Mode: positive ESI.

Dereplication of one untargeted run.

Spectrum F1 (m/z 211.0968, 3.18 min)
105.034 / 61 = C7H5O+ | 106.037 / 5 | 149.060 / 100 = C9H9O2+ loss of C2H6O2 | 150.063 / 11
Annotation?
C11H15O4+; most likely C11H14O4 as [M+H]+. No structure assigned.
Ranked candidates for C11H14O4 [M+H]+: 2-(2-Hydroxyethoxy)ethyl benzoate, O=C(OCCOCCO)c1ccccc1 (54%) | none of these (46%)

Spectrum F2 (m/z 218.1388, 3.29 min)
81.070 / 9 = C6H9+ | 85.028 / 5 = C4H5O2+ | 95.086 / 17 = C7H11+ | 99.044 / 8 = C5H7O2+ | 113.060 / 7 = C6H9O2+ | 113.096 / 72 = C7H13O+ | 114.100 / 6 | 123.081 / 20 = C8H11O+ loss of C2H9NO3 | 137.060 / 11 = C8H9O2+ loss of C2H11NO2 | 141.091 / 100 = C8H13O2+ loss of C2H7NO2 | 142.095 / 10 | 183.102 / 5 = C10H15O3+ loss of H2O + NH3 | 201.113 / 29 = C10H17O4+ loss of NH3
Which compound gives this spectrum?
Composition C10H20NO4+; not identified further.

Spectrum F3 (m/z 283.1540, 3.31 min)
97.065 / 22 = C6H9O+ | 99.044 / 90 = C5H7O2+ | 101.060 / 57 = C5H9O2+ | 109.065 / 22 = C7H9O+ | 137.097 / 36 = C9H13O+ | 165.091 / 29 = C10H13O2+ | 183.102 / 62 = C10H15O3+ | 205.123 / 56 = C13H17O2+ loss of C2H6O3 | 207.102 / 32 = C12H15O3+ loss of C3H8O2 | 223.133 / 74 = C13H19O3+ loss of C2H4O2 | 247.133 / 64 = C15H19O3+ loss of 2 H2O | 249.112 / 31 = C14H17O4+ loss of CH6O | 265.144 / 100 = C15H21O4+ loss of H2O | 283.152 / 30 = C15H23O5+ precursor
What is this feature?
Composition C15H23O5+; not identified further.

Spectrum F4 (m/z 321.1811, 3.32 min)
55.055 / 9 = C4H7+ | 83.086 / 17 = C6H11+ | 108.081 / 58 = C7H10N+ | 126.092 / 44 = C7H12NO+ | 136.076 / 16 = C8H10NO+ | 150.091 / 83 = C9H12NO+ | 151.095 / 8 | 168.102 / 100 = C9H14NO2+ | 169.105 / 10 | 178.086 / 56 = C10H12NO2+ | 196.097 / 23 = C10H14NO3+ | 275.175 / 33 = C16H23N2O2+ loss of CH2O2 | 303.170 / 25 = C17H23N2O3+ loss of H2O | 321.181 / 7 = C17H25N2O4+ precursor
Which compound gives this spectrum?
Composition C17H25N2O4+; not identified further.

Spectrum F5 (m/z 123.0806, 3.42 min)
56.965 / 26 | 67.055 / 7 = C5H7+ loss of C3H4O | 70.013 / 30 | 79.018 / 89 = C5H3O+ loss of C3H8 | 79.054 / 16 = C6H7+ loss of C2H4O | 81.070 / 26 = C6H9+ loss of C2H2O | 83.060 / 5 | 88.023 / 29 | 95.049 / 9 = C6H7O+ loss of C2H4 | 95.086 / 6 = C7H11+ loss of CO | 96.044 / 7 | 100.024 / 6 | 105.034 / 4 | 123.081 / 100 = C8H11O+ precursor
Annotation?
C8H11O+; most likely C8H10O as [M+H]+. No structure assigned.

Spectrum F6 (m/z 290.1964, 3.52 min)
81.070 / 21 = C6H9+ | 95.085 / 13 = C7H11+ | 99.044 / 8 = C5H7O2+ | 107.086 / 18 = C8H11+ | 125.060 / 100 = C7H9O2+ | 163.148 / 19 = C12H19+ | 173.133 / 26 = C13H17+ | 191.143 / 45 = C13H19O+ loss of CH9NO4 | 195.138 / 10 = C12H19O2+ loss of C2H9NO3 | 209.154 / 53 = C13H21O2+ loss of CH7NO3 | 219.138 / 19 = C14H19O2+ loss of H9NO3 | 237.149 / 75 = C14H21O3+ loss of 2 H2O + NH3 | 238.151 / 11 | 255.159 / 39 = C14H23O4+ loss of H2O + NH3
What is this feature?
C14H28NO5+; most likely C14H24O5 as [M+NH4]+. No structure assigned.

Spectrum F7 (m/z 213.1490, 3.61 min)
83.086 / 14 = C6H11+ | 93.070 / 12 = C7H9+ | 95.086 / 12 = C7H11+ | 107.086 / 14 = C8H11+ | 109.101 / 27 = C8H13+ | 111.081 / 19 = C7H11O+ | 119.086 / 19 = C9H11+ loss of C3H10O3 | 121.101 / 59 = C9H13+ loss of C3H8O3 | 123.081 / 13 = C8H11O+ loss of C4H10O2 | 135.117 / 17 = C10H15+ loss of C2H6O3 | 137.096 / 100 = C9H13O+ loss of C3H8O2 | 149.133 / 42 = C11H17+ loss of CH2O2 + H2O | 177.128 / 44 = C12H17O+ loss of 2 H2O | 195.139 / 50 = C12H19O2+ loss of H2O
Annotation?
C12H21O3+; most likely C12H20O3 as [M+H]+. No structure assigned.

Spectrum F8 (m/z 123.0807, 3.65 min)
56.965 / 25 | 67.055 / 4 = C5H7+ loss of C3H4O | 70.013 / 28 | 79.018 / 88 = C5H3O+ loss of C3H8 | 79.054 / 5 = C6H7+ loss of C2H4O | 81.070 / 10 = C6H9+ loss of C2H2O | 83.060 / 4 | 84.044 / 5 | 88.023 / 32 | 95.049 / 6 = C6H7O+ loss of C2H4 | 95.086 / 4 = C7H11+ loss of CO | 96.044 / 7 | 100.024 / 5 | 123.081 / 100 = C8H11O+ precursor
Annotation?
C8H11O+; most likely C8H10O as [M+H]+. No structure assigned.

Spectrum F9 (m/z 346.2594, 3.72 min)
67.055 / 40 = C5H7+ | 81.070 / 66 = C6H9+ | 93.070 / 53 = C7H9+ | 95.086 / 53 = C7H11+ | 107.086 / 70 = C8H11+ | 109.101 / 62 = C8H13+ | 123.081 / 40 = C8H11O+ | 125.096 / 45 = C8H13O+ | 133.101 / 51 = C10H13+ | 149.096 / 46 = C10H13O+ | 155.107 / 40 = C9H15O2+ | 173.117 / 53 = C9H17O3+ | 195.139 / 57 | 275.201 / 100 = C18H27O2+ loss of H9NO3
What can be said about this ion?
C18H36NO5+; most likely C18H32O5 as [M+NH4]+. No structure assigned.

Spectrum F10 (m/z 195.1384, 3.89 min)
67.055 / 56 = C5H7+ | 69.070 / 28 = C5H9+ | 79.054 / 34 = C6H7+ | 81.070 / 100 = C6H9+ | 91.054 / 30 = C7H7+ | 93.070 / 83 = C7H9+ | 95.086 / 44 = C7H11+ | 107.086 / 40 = C8H11+ loss of C4H8O2 | 121.101 / 23 = C9H13+ loss of C3H6O2 | 131.951 / 22 | 133.101 / 44 = C10H13+ loss of C2H6O2 | 135.117 / 47 = C10H15+ loss of C2H4O2 | 149.133 / 37 = C11H17+ loss of CH2O2 | 195.138 / 37 = C12H19O2+ precursor
Best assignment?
Composition C12H19O2+; not identified further.

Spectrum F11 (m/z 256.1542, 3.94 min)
59.050 / 49 = C3H7O+ | 105.034 / 38 = C7H5O+ | 117.091 / 8 = C6H13O2+ | 163.075 / 100 = C10H11O2+ loss of C3H11NO2 | 164.079 / 13 | 167.086 / 23 = C13H11+ loss of H11NO4
Identity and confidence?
Composition C13H22NO4+; not identified further.

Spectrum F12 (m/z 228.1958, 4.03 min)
55.055 / 21 = C4H7+ | 67.055 / 28 = C5H7+ | 69.070 / 27 = C5H9+ | 81.070 / 42 = C6H9+ | 83.086 / 51 = C6H11+ | 95.086 / 100 = C7H11+ | 97.065 / 14 = C6H9O+ | 97.101 / 32 = C7H13+ | 109.101 / 62 = C8H13+ | 119.086 / 24 = C9H11+ | 133.101 / 30 = C10H13+ loss of C3H13NO2 | 147.117 / 16 = C11H15+ loss of C2H11NO2 | 175.148 / 65 = C13H19+ loss of 2 H2O + NH3 | 193.159 / 29 = C13H21O+ loss of H2O + NH3
Identity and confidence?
Composition C13H26NO2+; not identified further. Likely class: Fatty Acyls.

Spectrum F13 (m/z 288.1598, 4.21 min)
59.050 / 62 = C3H7O+ | 81.070 / 31 = C6H9+ | 90.977 / 61 | 93.070 / 45 = C7H9+ | 95.086 / 27 = C7H11+ | 109.101 / 35 = C8H13+ | 137.060 / 27 = C8H9O2+ | 158.060 / 30 = C10H8NO+ | 160.039 / 39 = C9H6NO2+ | 203.071 / 84 = C12H11O3+ loss of C5H11N | 217.195 / 30 | 270.149 / 100 = C17H20NO2+ loss of H2O | 271.152 / 29 | 288.159 / 63 = C17H22NO3+ precursor
Annotation?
C17H22NO3+; most likely C17H21NO3 as [M+H]+. No structure assigned.
Ranked candidates for C17H21NO3 [M+H]+: 3-hydroxy-3-(6-oxaspiro[4.5]decan-9-yl)-1H-indol-2-one, O=C1Nc2ccccc2C1(O)C1CCOC2(CCCC2)C1 (10%) | none of these (90%)

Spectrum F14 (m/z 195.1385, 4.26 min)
67.055 / 56 = C5H7+ | 81.070 / 100 = C6H9+ | 82.989 / 60 | 89.060 / 73 | 93.070 / 57 = C7H9+ | 95.086 / 67 = C7H11+ | 107.086 / 42 = C8H11+ loss of C4H8O2 | 113.964 / 66 | 125.964 / 40 | 131.951 / 42 | 135.117 / 43 = C10H15+ loss of C2H4O2 | 137.096 / 41 = C9H13O+ loss of C3H6O | 149.962 / 55 | 172.978 / 41
Annotation?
Composition C12H19O2+; not identified further.

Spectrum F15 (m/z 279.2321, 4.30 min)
67.055 / 70 = C5H7+ | 69.070 / 15 = C5H9+ | 81.070 / 100 = C6H9+ | 93.070 / 17 = C7H9+ | 95.086 / 90 = C7H11+ | 107.086 / 17 = C8H11+ | 109.101 / 50 = C8H13+ | 121.101 / 21 = C9H13+ | 123.081 / 13 = C8H11O+ | 123.117 / 20 = C9H15+ | 137.133 / 15 = C10H17+ | 149.023 / 24 | 219.058 / 17 | 279.232 / 22 = C18H31O2+ precursor
Identity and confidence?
Composition C18H31O2+; not identified further. Likely class: Fatty Acyls.

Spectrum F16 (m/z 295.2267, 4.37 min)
67.055 / 40 = C5H7+ | 81.070 / 47 = C6H9+ | 90.977 / 38 | 93.070 / 27 = C7H9+ | 95.086 / 45 = C7H11+ | 107.049 / 100 = C7H7O+ | 107.086 / 37 = C8H11+ | 109.101 / 29 = C8H13+ | 121.101 / 38 = C9H13+ | 135.117 / 39 = C10H15+ | 137.060 / 32 = C8H9O2+ | 171.138 / 94 = C10H19O2+ | 209.117 / 24 = C12H17O3+ loss of C6H14 | 277.216 / 40 = C18H29O2+ loss of H2O
Annotation?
Composition C18H31O3+; not identified further.

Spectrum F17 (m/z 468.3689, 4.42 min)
81.070 / 22 = C6H9+ | 95.085 / 22 = C7H11+ | 109.102 / 25 = C8H13+ | 133.101 / 15 = C10H13+ | 135.117 / 14 = C10H15+ | 145.101 / 22 = C11H13+ | 159.117 / 16 = C12H15+ | 161.133 / 15 = C12H17+ | 173.133 / 15 = C13H17+ | 213.164 / 15 = C16H21+ | 341.248 / 18 | 397.310 / 100 = C27H41O2+ loss of H9NO3 | 398.314 / 27 | 415.321 / 28 = C27H43O3+ loss of 2 H2O + NH3
Which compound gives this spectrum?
Level 3: C27H46O5 | [M+NH4]+ | trihydroxycholestanoic acid or isomer | CC(CCCC(C)C1CCC2C3C(O)CC4CC(O)CCC4(C)C3CC(O)C12C)C(=O)O

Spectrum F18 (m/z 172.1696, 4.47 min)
57.070 / 7 = C4H9+ | 67.055 / 5 = C5H7+ | 72.045 / 7 = C3H6NO+ | 74.060 / 5 = C3H8NO+ loss of C7H14 | 88.076 / 20 = C4H10NO+ loss of C6H12 | 89.071 / 9 | 100.112 / 12 = C6H14N+ loss of C4H8O | 102.091 / 13 = C5H12NO+ loss of C5H10 | 109.101 / 7 = C8H13+ loss of C2H9NO | 122.019 / 5 | 130.967 / 6 | 148.977 / 7 | 150.014 / 9 | 172.170 / 100 = C10H22NO+ precursor
What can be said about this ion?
C10H22NO+; most likely C10H21NO as [M+H]+. No structure assigned.
Ranked candidates for C10H21NO [M+H]+: N,N-Dimethyloctanamide, CCCCCCCC(=O)N(C)C (8%) | N-pentylpentanamide, CCCCCNC(=O)CCCC (5%) | Decanamide, CCCCCCCCCC(N)=O (5%) | none of these (82%)

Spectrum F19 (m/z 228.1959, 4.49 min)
57.070 / 19 = C4H9+ | 67.055 / 25 = C5H7+ | 69.070 / 21 = C5H9+ | 81.070 / 47 = C6H9+ | 83.086 / 42 = C6H11+ | 95.086 / 100 = C7H11+ | 97.101 / 36 = C7H13+ | 109.101 / 64 = C8H13+ | 119.086 / 26 = C9H11+ | 123.081 / 19 = C8H11O+ | 133.101 / 28 = C10H13+ loss of C3H13NO2 | 149.060 / 35 | 175.148 / 58 = C13H19+ loss of 2 H2O + NH3 | 183.113 / 21
Identity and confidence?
Composition C13H26NO2+; not identified further. Likely class: Fatty Acyls.

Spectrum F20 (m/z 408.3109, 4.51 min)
121.101 / 14 = C9H13+ | 145.101 / 14 = C11H13+ | 147.117 / 25 = C11H15+ | 161.132 / 24 = C12H17+ | 215.179 / 25 = C16H23+ | 309.258 / 48 = C23H33+ loss of CH9NO4 | 327.268 / 57 | 328.272 / 18 | 337.253 / 34 = C24H33O+ loss of H9NO3 | 355.263 / 92 = C24H35O2+ loss of 2 H2O + NH3 | 356.267 / 26 | 373.274 / 100 = C24H37O3+ loss of H2O + NH3 | 374.277 / 27 | 391.284 / 31 = C24H39O4+ loss of NH3
Best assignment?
Level 3: C24H38O4 | [M+NH4]+ | 12-Ketolithocholic acid or isomer | CC(CCC(=O)O)C1CCC2C3CCC4CC(O)CCC4(C)C3CC(=O)C12C

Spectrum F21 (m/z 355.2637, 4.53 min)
95.086 / 16 = C7H11+ | 107.086 / 15 = C8H11+ | 109.101 / 17 = C8H13+ | 121.101 / 16 = C9H13+ | 135.117 / 16 = C10H15+ | 145.101 / 23 = C11H13+ | 147.117 / 20 = C11H15+ | 149.133 / 18 = C11H17+ | 161.132 / 15 = C12H17+ | 199.149 / 14 = C15H19+ | 215.180 / 17 = C16H23+ | 309.258 / 42 = C23H33+ loss of CH2O2 | 337.253 / 22 = C24H33O+ loss of H2O | 355.264 / 100 = C24H35O2+ precursor
Best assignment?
Composition C24H35O2+; not identified further.

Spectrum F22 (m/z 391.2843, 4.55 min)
121.101 / 19 = C9H13+ | 145.101 / 17 = C11H13+ | 147.117 / 34 = C11H15+ | 149.023 / 95 | 161.132 / 33 = C12H17+ | 215.179 / 33 = C16H23+ | 309.258 / 63 = C23H33+ loss of CH6O4 | 310.261 / 18 | 327.268 / 76 = C23H35O+ loss of CH2O2 + H2O | 328.272 / 20 | 337.253 / 42 = C24H33O+ loss of 3 H2O | 355.263 / 100 = C24H35O2+ loss of 2 H2O | 356.267 / 28 | 373.274 / 45 = C24H37O3+ loss of H2O
Identity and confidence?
Level 2: 12-Ketolithocholic acid | C24H38O4 | [M+H]+ | CC(CCC(=O)O)C1CCC2C3CCC4CC(O)CCC4(C)C3CC(=O)C12C Co-elutes with F20, which gives this ion as a fragment: possibly formed in the source.

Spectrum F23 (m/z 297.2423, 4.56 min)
57.070 / 100 = C4H9+ | 67.055 / 52 = C5H7+ | 69.070 / 38 = C5H9+ | 81.070 / 56 = C6H9+ | 83.086 / 45 = C6H11+ | 93.070 / 30 = C7H9+ | 95.086 / 83 = C7H11+ | 107.086 / 30 = C8H11+ | 109.101 / 40 = C8H13+ | 121.101 / 38 = C9H13+ | 127.112 / 51 = C8H15O+ | 135.117 / 49 = C10H15+ | 279.232 / 49 = C18H31O2+ loss of H2O | 280.263 / 28
Identity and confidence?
Composition C18H33O3+; not identified further.

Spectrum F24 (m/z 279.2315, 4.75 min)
67.055 / 62 = C5H7+ | 69.070 / 18 = C5H9+ | 81.070 / 100 = C6H9+ | 93.070 / 19 = C7H9+ | 95.086 / 77 = C7H11+ | 101.060 / 15 = C5H9O2+ | 107.086 / 22 = C8H11+ | 109.101 / 37 = C8H13+ | 121.101 / 27 = C9H13+ | 123.117 / 23 = C9H15+ | 135.117 / 21 = C10H15+ | 137.133 / 20 = C10H17+ | 149.023 / 19 | 279.232 / 50 = C18H31O2+ precursor
What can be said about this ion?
Composition C18H31O2+; not identified further.

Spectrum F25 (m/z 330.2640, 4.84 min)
67.055 / 89 = C5H7+ | 69.070 / 46 = C5H9+ | 79.054 / 33 = C6H7+ | 81.070 / 100 = C6H9+ | 83.086 / 38 = C6H11+ | 93.070 / 66 = C7H9+ | 95.086 / 76 = C7H11+ | 107.086 / 38 = C8H11+ | 109.101 / 73 = C8H13+ | 121.101 / 39 = C9H13+ | 155.107 / 34 = C9H15O2+ | 173.118 / 33 = C9H17O3+ | 277.216 / 41 = C18H29O2+ loss of 2 H2O + NH3 | 279.232 / 37
What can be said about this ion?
Composition C18H36NO4+; not identified further.

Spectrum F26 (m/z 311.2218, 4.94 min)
57.070 / 21 = C4H9+ | 67.055 / 18 = C5H7+ | 81.070 / 30 = C6H9+ | 85.065 / 19 = C5H9O+ | 95.086 / 31 = C7H11+ | 109.101 / 23 = C8H13+ | 123.081 / 14 = C8H11O+ | 133.102 / 12 = C10H13+ | 137.097 / 100 = C9H13O+ | 141.091 / 35 = C8H13O2+ | 275.201 / 24 = C18H27O2+ loss of 2 H2O | 277.216 / 15 | 293.211 / 81 = C18H29O3+ loss of H2O | 294.215 / 14
Which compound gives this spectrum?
Composition C18H31O4+; not identified further.

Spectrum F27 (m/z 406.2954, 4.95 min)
97.065 / 8 = C6H9O+ | 145.102 / 10 = C11H13+ | 147.117 / 34 = C11H15+ | 149.133 / 8 = C11H17+ | 325.253 / 80 = C23H33O+ loss of CH7NO3 | 326.256 / 23 | 335.238 / 8 = C24H31O+ loss of H9NO3 | 337.254 / 13 | 353.248 / 22 = C24H33O2+ loss of 2 H2O + NH3 | 355.263 / 31 | 371.258 / 100 = C24H35O3+ loss of H2O + NH3 | 372.262 / 30 | 373.273 / 11 | 389.269 / 15 = C24H37O4+ loss of NH3
What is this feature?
Composition C24H40NO4+; not identified further.

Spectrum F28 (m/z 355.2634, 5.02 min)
59.050 / 17 = C3H7O+ | 81.070 / 9 = C6H9+ | 95.086 / 9 = C7H11+ | 103.075 / 88 = C5H11O2+ | 104.079 / 10 | 107.086 / 13 = C8H11+ | 121.101 / 10 = C9H13+ | 133.101 / 10 = C10H13+ | 159.117 / 15 = C12H15+ | 213.164 / 16 = C16H21+ | 319.242 / 14 = C24H31+ loss of 2 H2O | 337.253 / 56 = C24H33O+ loss of H2O | 338.256 / 16 | 355.263 / 100 = C24H35O2+ precursor
What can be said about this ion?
Composition C24H35O2+; not identified further. Possibly formed in the source.

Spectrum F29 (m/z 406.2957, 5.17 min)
95.086 / 18 = C7H11+ | 109.101 / 14 = C8H13+ | 121.102 / 14 = C9H13+ | 147.117 / 30 = C11H15+ | 149.096 / 39 = C10H13O+ | 325.252 / 67 = C23H33O+ loss of CH7NO3 | 326.257 / 20 | 337.254 / 22 | 353.247 / 15 = C24H33O2+ loss of 2 H2O + NH3 | 355.263 / 33 | 371.258 / 100 = C24H35O3+ loss of H2O + NH3 | 372.261 / 34 | 373.275 / 22 | 389.269 / 12 = C24H37O4+ loss of NH3
What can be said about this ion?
Composition C24H40NO4+; not identified further.

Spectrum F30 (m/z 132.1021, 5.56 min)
86.097 / 100 = C5H12N+ loss of CH2O2 | 87.100 / 6 | 88.004 / 29 | 89.002 / 10 | 97.010 / 12 | 98.007 / 5 | 115.964 / 9 | 117.960 / 5
Identity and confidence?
C6H14NO2+; most likely C6H13NO2 as [M+H]+. No structure assigned. Likely class: Carboxylic acids and derivatives.
Ranked candidates for C6H13NO2 [M+H]+: Leucine, CC(C)CC(N)C(=O)O (13%) | Isoleucine, CCC(C)C(N)C(=O)O (6%) | Norleucine, CCCCC(N)C(=O)O (4%) | none of these (77%)
